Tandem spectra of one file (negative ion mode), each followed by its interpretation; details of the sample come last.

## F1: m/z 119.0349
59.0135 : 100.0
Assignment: Ion formula C4H7O4-; adduct and structure open. Observed at 0.4 min. Collision energy 35.

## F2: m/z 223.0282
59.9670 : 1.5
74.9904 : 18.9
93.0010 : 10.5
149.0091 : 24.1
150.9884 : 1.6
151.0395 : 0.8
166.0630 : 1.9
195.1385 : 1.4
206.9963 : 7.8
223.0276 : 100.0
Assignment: Formula only (level 4): ion C7H11O6S-; adduct uncertain. Observed at 0.9 min. Collision energy 35.

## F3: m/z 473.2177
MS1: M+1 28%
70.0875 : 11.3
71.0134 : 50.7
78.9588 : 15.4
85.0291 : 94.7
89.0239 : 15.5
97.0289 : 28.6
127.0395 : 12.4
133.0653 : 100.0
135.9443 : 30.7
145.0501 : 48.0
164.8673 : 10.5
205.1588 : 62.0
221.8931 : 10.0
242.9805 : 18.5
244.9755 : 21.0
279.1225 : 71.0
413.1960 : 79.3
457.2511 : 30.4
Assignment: The ion is best explained as C26H33O8-. Observed at 1.0 min. Collision energy 35.

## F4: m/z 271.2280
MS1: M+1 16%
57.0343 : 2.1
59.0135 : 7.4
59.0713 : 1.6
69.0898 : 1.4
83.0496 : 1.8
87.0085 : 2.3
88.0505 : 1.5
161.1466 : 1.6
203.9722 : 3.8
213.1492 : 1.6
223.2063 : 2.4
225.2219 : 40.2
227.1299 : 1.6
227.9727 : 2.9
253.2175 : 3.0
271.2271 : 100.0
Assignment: Fragment formulas: 253.2175 C16H29O2-, 225.2219 C15H29O-, 223.2063 C15H27O-, 59.0135 C2H3O2-. Ion formula C16H31O3-; adduct and structure open. Likely class: Fatty Acyls. Observed at 1.0 min. Collision energy 35.

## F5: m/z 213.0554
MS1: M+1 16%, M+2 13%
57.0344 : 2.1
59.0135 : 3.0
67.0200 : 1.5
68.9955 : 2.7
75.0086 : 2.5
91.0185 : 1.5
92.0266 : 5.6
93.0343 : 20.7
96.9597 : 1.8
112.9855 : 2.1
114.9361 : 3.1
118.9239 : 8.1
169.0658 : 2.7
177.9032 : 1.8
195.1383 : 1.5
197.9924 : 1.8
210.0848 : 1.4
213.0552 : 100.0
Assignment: Ion C13H9O3-, likely [M-H]- of C13H10O3; structure open. Observed at 1.4 min. Collision energy 35.
Structure candidates for C13H10O3 [M-H]-, most likely first: 4,4'-Dihydroxybenzophenone, O=C(c1ccc(O)cc1)c1ccc(O)cc1: 0.08 | Diphenyl carbonate, O=C(Oc1ccccc1)Oc1ccccc1: 0.05 | not listed: 0.87

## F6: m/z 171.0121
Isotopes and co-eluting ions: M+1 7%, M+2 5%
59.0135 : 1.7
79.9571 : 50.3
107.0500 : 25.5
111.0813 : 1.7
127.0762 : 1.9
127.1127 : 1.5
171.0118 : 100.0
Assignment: Ion formula C7H7O3S-; adduct and structure open. Likely class: Benzene and substituted derivatives. Observed at 1.4 min. Collision energy 35.

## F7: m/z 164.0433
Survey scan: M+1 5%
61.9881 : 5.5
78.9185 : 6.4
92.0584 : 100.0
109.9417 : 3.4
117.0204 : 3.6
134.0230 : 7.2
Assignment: No annotation. Observed at 3.0 min. Collision energy 35.

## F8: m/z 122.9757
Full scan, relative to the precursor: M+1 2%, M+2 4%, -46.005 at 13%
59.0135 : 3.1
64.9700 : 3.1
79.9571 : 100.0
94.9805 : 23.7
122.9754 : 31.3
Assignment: Ion formula C2H3O4S-; adduct and structure open. Likely class: Organic sulfonic acids and derivatives. Observed at 3.5 min. Collision energy 35.

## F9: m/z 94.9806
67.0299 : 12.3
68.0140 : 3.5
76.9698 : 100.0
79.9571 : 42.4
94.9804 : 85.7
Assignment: Ion formula CH3O3S-; adduct and structure open. Possibly formed in the source. Observed at 3.8 min. Collision energy 35.

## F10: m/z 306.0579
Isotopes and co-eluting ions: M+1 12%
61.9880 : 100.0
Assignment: Precursor ion composition C9H12N3O9-; no structure assigned. Observed at 4.7 min. Collision energy 35.

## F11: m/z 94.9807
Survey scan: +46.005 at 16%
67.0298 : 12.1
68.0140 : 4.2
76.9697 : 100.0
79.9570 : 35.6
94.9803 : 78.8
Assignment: Ion formula CH3O3S-; adduct and structure open. Possibly formed in the source. Observed at 5.1 min. Collision energy 35.

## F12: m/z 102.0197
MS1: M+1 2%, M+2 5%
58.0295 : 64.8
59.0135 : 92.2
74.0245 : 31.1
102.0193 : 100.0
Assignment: Assigned ions: 59.0135 C2H3O2-, 58.0295 C2H4NO-. Ion C3H4NO3-, likely [M-H]- of C3H5NO3; structure open. Observed at 5.6 min. Collision energy 35.
Structure candidates for C3H5NO3 [M-H]-, most likely first: N-formyl-N-hydroxyacetamide, CC(=O)N(O)C=O: 0.15 | N-formylglycine, O=CNCC(=O)O: 0.09 | 3-hydroxy-2-oxopropanamide, NC(=O)C(=O)CO (in silico): 0.03 | not listed: 0.73

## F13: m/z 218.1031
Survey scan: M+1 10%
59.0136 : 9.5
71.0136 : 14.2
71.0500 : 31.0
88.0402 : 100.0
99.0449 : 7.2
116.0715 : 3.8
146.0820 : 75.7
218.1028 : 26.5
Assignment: Main product ions: 146.0820 C6H12NO3-, 88.0402 C3H6NO2-. Putatively pantothenic acid (C9H17NO5, [M-H]-): O=C(NCCC(=O)O)C(O)C(C)(C)CO No standard was run, so an isomer is possible. (Organooxygen compounds). Observed at 6.0 min. Collision energy 35.

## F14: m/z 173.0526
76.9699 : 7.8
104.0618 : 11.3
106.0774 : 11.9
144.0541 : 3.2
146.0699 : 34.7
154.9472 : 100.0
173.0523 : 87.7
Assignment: Unassigned. Observed at 6.4 min. Collision energy 35.

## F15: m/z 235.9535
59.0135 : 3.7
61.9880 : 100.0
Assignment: Unassigned. Observed at 6.7 min. Collision energy 35.

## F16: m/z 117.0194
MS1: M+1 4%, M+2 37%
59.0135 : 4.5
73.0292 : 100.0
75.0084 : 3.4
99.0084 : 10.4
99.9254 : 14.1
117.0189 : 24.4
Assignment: Assigned ions: 99.0084 C4H3O3-, 73.0292 C3H5O2-, 59.0135 C2H3O2-. Ion formula C4H5O4-; adduct and structure open. Observed at 8.0 min. Collision energy 35.

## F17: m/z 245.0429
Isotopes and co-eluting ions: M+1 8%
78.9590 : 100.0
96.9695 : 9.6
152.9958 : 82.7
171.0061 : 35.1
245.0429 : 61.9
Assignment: Ion formula C6H14O8P-; adduct and structure open. Observed at 8.0 min. Collision energy 35.

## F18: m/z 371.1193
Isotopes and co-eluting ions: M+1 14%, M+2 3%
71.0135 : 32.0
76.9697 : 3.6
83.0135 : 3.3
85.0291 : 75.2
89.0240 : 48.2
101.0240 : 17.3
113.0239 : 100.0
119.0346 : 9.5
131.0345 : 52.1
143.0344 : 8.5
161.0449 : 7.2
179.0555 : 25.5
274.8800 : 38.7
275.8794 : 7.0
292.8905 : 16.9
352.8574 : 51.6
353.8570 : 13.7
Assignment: Ion formula C13H23O12-; adduct and structure open. Observed at 8.0 min. Collision energy 35.

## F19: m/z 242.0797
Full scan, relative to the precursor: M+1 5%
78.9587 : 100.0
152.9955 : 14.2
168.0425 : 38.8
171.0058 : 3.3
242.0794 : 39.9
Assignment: Ion formula C7H17NO6P-; adduct and structure open. Likely class: Organic phosphoric acids and derivatives. Observed at 8.2 min. Collision energy 35.

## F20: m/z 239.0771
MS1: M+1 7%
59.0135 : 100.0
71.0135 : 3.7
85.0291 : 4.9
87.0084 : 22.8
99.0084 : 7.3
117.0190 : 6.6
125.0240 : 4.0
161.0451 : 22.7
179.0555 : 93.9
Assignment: Fragment formulas: 179.0555 C6H11O6-, 87.0084 C3H3O3-, 59.0135 C2H3O2-. Ion formula C8H15O8-; adduct and structure open. Likely class: Organooxygen compounds. Observed at 8.3 min. Collision energy 35.

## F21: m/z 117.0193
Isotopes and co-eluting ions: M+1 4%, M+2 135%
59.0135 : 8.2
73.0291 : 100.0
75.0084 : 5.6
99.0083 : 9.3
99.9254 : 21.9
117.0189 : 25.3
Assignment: Ion formula C4H5O4-; adduct and structure open. Observed at 8.4 min. Collision energy 35.

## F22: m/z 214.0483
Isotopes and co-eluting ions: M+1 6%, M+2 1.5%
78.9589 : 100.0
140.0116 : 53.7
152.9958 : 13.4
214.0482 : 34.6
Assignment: Ion formula C5H13NO6P-; adduct and structure open. Likely class: Glycerophospholipids. Observed at 8.4 min. Collision energy 35.

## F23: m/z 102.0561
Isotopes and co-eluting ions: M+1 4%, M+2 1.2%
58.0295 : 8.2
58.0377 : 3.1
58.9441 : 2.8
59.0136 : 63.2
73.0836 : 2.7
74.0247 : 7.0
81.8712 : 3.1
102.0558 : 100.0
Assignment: Ion formula C4H8NO2-; adduct and structure open. Likely class: Carboxylic acids and derivatives. Possibly formed in the source. Observed at 8.7 min. Collision energy 35.

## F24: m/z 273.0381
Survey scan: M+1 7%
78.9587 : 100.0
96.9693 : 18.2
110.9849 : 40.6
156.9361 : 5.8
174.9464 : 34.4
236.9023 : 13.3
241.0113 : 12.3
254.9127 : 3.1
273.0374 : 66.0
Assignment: Ion C7H14O9P-, likely [M-H]- of C7H15O9P; structure open. Observed at 8.9 min. Collision energy 35.
Structure candidates for C7H15O9P [M-H]-, most likely first: COP(=O)(O)OC1C(O)C(O)C(O)C(O)C1O: 0.48 | COP(=O)(O)OC1OC(CO)C(O)C(O)C1O: 0.13 | COP(=O)(O)OCC1OC(O)C(O)C(O)C1O: 0.06 | COC1C(O)C(O)C(O)C(O)C1OP(=O)(O)O: 0.05 | not listed: 0.28

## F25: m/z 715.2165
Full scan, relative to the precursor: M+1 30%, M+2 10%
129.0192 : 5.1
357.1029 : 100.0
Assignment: Assigned ions: 357.1029 C12H21O12-, 129.0192 C5H5O4-. Ion formula C24H43O24-; adduct and structure open. Observed at 9.1 min. Collision energy 35.

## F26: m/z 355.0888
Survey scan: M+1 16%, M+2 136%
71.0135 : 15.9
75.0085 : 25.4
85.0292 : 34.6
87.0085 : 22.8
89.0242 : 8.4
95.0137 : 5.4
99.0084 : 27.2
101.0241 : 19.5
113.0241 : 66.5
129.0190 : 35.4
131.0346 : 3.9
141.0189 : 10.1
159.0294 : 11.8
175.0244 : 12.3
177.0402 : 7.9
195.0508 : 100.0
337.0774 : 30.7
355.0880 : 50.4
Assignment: Ion C12H19O12-, likely [M-H]- of C12H20O12; structure open. Observed at 9.1 min. Collision energy 35.

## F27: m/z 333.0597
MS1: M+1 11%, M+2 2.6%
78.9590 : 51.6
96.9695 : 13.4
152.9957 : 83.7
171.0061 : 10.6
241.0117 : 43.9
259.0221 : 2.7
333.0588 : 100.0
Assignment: Ion C9H18O11P-, likely [M-H]- of C9H19O11P; structure open. Likely class: Glycerophospholipids. Observed at 9.1 min. Collision energy 35.
Structure candidates for C9H19O11P [M-H]-, most likely first: Glycerylphosphoinositol, O=P(O)(OCC(O)CO)OC1C(O)C(O)C(O)C(O)C1O: 0.49 | O=P(O)(OCC(O)CO)OC1OC(CO)C(O)C(O)C1O: 0.07 | O=P(O)(OC(CO)CO)OC1C(O)C(O)C(O)C(O)C1O (in silico): 0.03 | not listed: 0.41

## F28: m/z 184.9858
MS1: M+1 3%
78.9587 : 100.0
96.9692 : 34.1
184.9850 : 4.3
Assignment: Ion formula C3H6O7P-; adduct and structure open. Possibly formed in the source. Observed at 9.2 min. Collision energy 35.

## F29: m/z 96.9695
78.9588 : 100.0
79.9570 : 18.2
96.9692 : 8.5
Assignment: Ion formula H2O4P-; adduct and structure open. Possibly formed in the source. Observed at 9.4 min. Collision energy 35.

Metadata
Organism: Homo sapiens
MS platform: Thermo Orbitrap Fusion Lumos Tribrid
Preparation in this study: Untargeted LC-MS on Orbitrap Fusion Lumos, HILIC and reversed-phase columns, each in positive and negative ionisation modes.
Material: pre-infusion CD19 CAR-T cells
Clinical group: leukemia
Method: HILIC negative mode
Sample: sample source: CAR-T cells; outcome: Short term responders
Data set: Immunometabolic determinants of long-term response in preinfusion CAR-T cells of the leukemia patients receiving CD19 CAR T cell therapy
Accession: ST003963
